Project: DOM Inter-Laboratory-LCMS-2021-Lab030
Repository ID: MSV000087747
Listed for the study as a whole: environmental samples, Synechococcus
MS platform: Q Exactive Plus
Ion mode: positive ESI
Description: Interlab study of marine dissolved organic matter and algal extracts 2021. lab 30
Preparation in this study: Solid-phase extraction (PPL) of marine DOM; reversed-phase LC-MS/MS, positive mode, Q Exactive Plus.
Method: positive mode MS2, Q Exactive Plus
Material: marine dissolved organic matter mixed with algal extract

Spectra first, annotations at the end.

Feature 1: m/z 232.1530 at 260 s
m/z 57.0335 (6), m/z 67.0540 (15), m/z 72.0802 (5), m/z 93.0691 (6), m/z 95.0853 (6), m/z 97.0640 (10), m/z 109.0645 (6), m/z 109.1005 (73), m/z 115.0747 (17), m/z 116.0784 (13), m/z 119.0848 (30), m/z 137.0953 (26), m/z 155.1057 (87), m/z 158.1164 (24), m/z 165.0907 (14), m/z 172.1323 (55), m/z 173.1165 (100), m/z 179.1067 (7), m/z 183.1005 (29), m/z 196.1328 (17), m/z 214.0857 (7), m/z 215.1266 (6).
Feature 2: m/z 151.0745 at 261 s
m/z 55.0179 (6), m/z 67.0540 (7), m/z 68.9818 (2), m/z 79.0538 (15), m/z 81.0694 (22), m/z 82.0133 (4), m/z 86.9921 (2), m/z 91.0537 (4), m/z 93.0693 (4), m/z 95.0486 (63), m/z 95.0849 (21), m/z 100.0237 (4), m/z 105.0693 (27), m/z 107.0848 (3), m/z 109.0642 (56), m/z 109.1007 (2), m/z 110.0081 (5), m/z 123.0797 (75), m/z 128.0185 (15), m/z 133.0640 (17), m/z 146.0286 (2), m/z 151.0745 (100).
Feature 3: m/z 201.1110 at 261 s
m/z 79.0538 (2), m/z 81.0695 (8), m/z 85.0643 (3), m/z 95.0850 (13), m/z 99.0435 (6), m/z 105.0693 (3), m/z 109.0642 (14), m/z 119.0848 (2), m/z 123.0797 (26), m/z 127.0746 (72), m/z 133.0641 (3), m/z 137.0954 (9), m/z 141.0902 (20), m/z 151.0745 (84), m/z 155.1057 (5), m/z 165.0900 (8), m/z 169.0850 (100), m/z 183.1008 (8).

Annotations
1 (232.1530): Composition C11H22NO4+; not identified further.
2 (151.0745): Composition C9H11O2+; not identified further.
3 (201.1110): Composition C10H17O4+; not identified further.
